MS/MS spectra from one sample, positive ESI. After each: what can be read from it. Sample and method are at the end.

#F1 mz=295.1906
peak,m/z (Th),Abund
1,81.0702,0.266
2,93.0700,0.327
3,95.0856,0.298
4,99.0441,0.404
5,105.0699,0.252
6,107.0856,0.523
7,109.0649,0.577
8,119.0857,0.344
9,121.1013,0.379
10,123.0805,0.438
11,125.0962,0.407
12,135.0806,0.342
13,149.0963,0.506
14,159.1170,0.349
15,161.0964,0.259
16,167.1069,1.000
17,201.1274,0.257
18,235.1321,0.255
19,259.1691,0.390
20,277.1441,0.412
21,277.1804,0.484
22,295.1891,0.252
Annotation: The ion is C17H27O4+. Confidence 1.00. Elutes at 432 s.
Peak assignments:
- 81.0702 = C6H9+
- 93.0700 = C7H9+
- 95.0856 = C7H11+
- 99.0441 = C5H7O2+
- 105.0699 = C8H9+
- 107.0856 = C8H11+
- 109.0649 = C7H9O+
- 119.0857 = C9H11+
- 125.0962 = C8H13O+
- 135.0806 = C9H11O+
- 149.0963 = C10H13O+
- 159.1170 = C12H15+
- 161.0964 = C11H13O+
- 167.1069 = C10H15O2+
- 201.1274 = C14H17O+
- 235.1321 = C14H19O3+
- 259.1691 = C17H23O2+
- 277.1804 = C17H25O3+
- 295.1891 = C17H27O4+ precursor

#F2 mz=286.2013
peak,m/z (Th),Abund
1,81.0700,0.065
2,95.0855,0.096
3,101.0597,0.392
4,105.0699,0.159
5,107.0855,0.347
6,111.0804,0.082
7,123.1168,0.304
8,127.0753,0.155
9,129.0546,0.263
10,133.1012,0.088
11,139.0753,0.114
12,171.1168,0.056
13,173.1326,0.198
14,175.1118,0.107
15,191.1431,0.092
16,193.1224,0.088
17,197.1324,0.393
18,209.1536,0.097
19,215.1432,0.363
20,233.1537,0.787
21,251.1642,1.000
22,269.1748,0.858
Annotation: Ion C15H28NO4+, likely [M+NH4]+ of C15H24O4; structure open. Confidence 0.98. Elutes at 433 s.
Peak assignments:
- 81.0700 = C6H9+
- 95.0855 = C7H11+
- 101.0597 = C5H9O2+
- 105.0699 = C8H9+
- 107.0855 = C8H11+
- 111.0804 = C7H11O+
- 123.1168 = C9H15+
- 127.0753 = C7H11O2+
- 129.0546 = C6H9O3+
- 133.1012 = C10H13+
- 139.0753 = C8H11O2+
- 171.1168 = C13H15+
- 173.1326 = C13H17+
- 175.1118 = C12H15O+
- 191.1431 = C13H19O+
- 193.1224 = C12H17O2+
- 197.1324 = C15H17+
- 209.1536 = C13H21O2+
- 215.1432 = C15H19O+
- 233.1537 = C15H21O2+
- 251.1642 = C15H23O3+
- 269.1748 = C15H25O4+

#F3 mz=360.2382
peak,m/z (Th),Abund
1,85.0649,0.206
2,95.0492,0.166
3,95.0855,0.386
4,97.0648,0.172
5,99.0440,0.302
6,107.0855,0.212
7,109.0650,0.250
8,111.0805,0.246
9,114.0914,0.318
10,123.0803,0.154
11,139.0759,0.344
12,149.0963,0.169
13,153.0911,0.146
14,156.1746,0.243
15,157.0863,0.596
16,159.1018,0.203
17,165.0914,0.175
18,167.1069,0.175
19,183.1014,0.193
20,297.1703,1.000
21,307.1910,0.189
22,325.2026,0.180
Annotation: The ion is C18H34NO6+. Confidence 1.00. Elutes at 434 s.
Peak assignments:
- 85.0649 = C5H9O+
- 95.0492 = C6H7O+
- 95.0855 = C7H11+
- 97.0648 = C6H9O+
- 99.0440 = C5H7O2+
- 107.0855 = C8H11+
- 109.0650 = C7H9O+
- 111.0805 = C7H11O+
- 139.0759 = C8H11O2+
- 149.0963 = C10H13O+
- 153.0911 = C9H13O2+
- 156.1746 = C10H22N+
- 157.0863 = C8H13O3+
- 159.1018 = C8H15O3+
- 165.0914 = C10H13O2+
- 167.1069 = C10H15O2+
- 183.1014 = C10H15O3+
- 297.1703 = C16H25O5+
- 307.1910 = C18H27O4+

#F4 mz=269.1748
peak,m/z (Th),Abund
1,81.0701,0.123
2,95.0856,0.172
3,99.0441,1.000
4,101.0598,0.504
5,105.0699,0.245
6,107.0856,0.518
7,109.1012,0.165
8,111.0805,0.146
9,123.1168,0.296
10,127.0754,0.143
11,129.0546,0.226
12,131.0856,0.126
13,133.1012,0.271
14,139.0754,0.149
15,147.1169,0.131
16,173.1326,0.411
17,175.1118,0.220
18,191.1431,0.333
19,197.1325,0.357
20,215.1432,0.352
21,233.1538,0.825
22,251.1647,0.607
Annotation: The ion is C15H25O4+. Confidence 1.00. Elutes at 434 s.
Peak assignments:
- 81.0701 = C6H9+
- 95.0856 = C7H11+
- 99.0441 = C5H7O2+
- 101.0598 = C5H9O2+
- 105.0699 = C8H9+
- 107.0856 = C8H11+
- 109.1012 = C8H13+
- 111.0805 = C7H11O+
- 123.1168 = C9H15+
- 127.0754 = C7H11O2+
- 129.0546 = C6H9O3+
- 131.0856 = C10H11+
- 133.1012 = C10H13+
- 139.0754 = C8H11O2+
- 147.1169 = C11H15+
- 173.1326 = C13H17+
- 175.1118 = C12H15O+
- 191.1431 = C13H19O+
- 197.1325 = C15H17+
- 215.1432 = C15H19O+
- 233.1538 = C15H21O2+
- 251.1647 = C15H23O3+

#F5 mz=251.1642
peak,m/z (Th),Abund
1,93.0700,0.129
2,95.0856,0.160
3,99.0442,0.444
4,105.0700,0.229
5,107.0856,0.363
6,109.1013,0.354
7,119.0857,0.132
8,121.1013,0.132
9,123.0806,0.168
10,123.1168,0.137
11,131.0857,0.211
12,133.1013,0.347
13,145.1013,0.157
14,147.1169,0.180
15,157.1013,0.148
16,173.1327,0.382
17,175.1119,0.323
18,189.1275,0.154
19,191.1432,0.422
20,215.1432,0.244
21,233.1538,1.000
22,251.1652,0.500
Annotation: The ion is C15H23O3+. Confidence 1.00. Elutes at 434 s.
Peak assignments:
- 93.0700 = C7H9+
- 95.0856 = C7H11+
- 99.0442 = C5H7O2+
- 105.0700 = C8H9+
- 107.0856 = C8H11+
- 109.1013 = C8H13+
- 119.0857 = C9H11+
- 123.1168 = C9H15+
- 131.0857 = C10H11+
- 133.1013 = C10H13+
- 145.1013 = C11H13+
- 147.1169 = C11H15+
- 157.1013 = C12H13+
- 173.1327 = C13H17+
- 175.1119 = C12H15O+
- 189.1275 = C13H17O+
- 191.1432 = C13H19O+
- 215.1432 = C15H19O+
- 233.1538 = C15H21O2+
- 251.1652 = C15H23O3+ precursor

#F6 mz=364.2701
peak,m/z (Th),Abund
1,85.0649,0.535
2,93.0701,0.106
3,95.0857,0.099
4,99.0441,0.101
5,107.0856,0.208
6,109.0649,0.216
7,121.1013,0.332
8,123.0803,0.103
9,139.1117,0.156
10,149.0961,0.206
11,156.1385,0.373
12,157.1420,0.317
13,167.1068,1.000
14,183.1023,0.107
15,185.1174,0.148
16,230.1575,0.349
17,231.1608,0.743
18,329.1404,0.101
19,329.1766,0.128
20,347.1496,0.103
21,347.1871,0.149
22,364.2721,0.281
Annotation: The ion is C18H38NO6+. Confidence 0.99. Elutes at 435 s.
Peak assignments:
- 85.0649 = C5H9O+
- 93.0701 = C7H9+
- 95.0857 = C7H11+
- 99.0441 = C5H7O2+
- 107.0856 = C8H11+
- 109.0649 = C7H9O+
- 139.1117 = C9H15O+
- 149.0961 = C10H13O+
- 156.1385 = C9H18NO+
- 167.1068 = C10H15O2+
- 183.1023 = C10H15O3+
- 185.1174 = C10H17O3+
- 364.2721 = C18H38NO6+ precursor

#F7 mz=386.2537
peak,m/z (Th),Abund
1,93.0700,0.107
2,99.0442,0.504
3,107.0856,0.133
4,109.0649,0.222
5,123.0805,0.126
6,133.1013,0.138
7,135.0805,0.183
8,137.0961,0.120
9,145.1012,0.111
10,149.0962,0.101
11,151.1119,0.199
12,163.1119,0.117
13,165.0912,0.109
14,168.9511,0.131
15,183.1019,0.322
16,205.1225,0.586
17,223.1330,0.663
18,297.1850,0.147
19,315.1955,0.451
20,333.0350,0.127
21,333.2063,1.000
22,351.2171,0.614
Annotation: Ion C20H36NO6+, likely [M+NH4]+ of C20H32O6; structure open. Confidence 0.99. Elutes at 435 s.
Peak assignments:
- 93.0700 = C7H9+
- 99.0442 = C5H7O2+
- 107.0856 = C8H11+
- 109.0649 = C7H9O+
- 133.1013 = C10H13+
- 135.0805 = C9H11O+
- 137.0961 = C9H13O+
- 145.1012 = C11H13+
- 149.0962 = C10H13O+
- 151.1119 = C10H15O+
- 163.1119 = C11H15O+
- 165.0912 = C10H13O2+
- 183.1019 = C10H15O3+
- 205.1225 = C13H17O2+
- 223.1330 = C13H19O3+
- 297.1850 = C20H25O2+
- 315.1955 = C20H27O3+
- 333.2063 = C20H29O4+
- 351.2171 = C20H31O5+

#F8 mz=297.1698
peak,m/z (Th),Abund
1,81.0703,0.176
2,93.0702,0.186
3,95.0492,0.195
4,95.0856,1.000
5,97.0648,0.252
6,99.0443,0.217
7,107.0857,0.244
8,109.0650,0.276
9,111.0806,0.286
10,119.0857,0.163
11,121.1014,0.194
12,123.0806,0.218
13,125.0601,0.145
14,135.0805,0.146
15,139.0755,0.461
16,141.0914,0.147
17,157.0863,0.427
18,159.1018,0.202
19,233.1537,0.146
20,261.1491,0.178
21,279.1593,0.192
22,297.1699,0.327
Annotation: The ion is C16H25O5+. Confidence 1.00. Elutes at 438 s.
Peak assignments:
- 81.0703 = C6H9+
- 93.0702 = C7H9+
- 95.0492 = C6H7O+
- 95.0856 = C7H11+
- 97.0648 = C6H9O+
- 99.0443 = C5H7O2+
- 107.0857 = C8H11+
- 109.0650 = C7H9O+
- 111.0806 = C7H11O+
- 119.0857 = C9H11+
- 125.0601 = C7H9O2+
- 135.0805 = C9H11O+
- 139.0755 = C8H11O2+
- 141.0914 = C8H13O2+
- 157.0863 = C8H13O3+
- 159.1018 = C8H15O3+
- 233.1537 = C15H21O2+
- 261.1491 = C16H21O3+
- 279.1593 = C16H23O4+
- 297.1699 = C16H25O5+ precursor

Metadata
Source given for the study: environmental samples
Acquired on: Q Exactive
Study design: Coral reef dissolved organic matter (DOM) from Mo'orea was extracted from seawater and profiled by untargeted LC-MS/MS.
Material: seawater DOM (PPL extract)
Setting: coral reef, Mo'orea
Method: Q Exactive LC-MS/MS, PPL extract
Dataset: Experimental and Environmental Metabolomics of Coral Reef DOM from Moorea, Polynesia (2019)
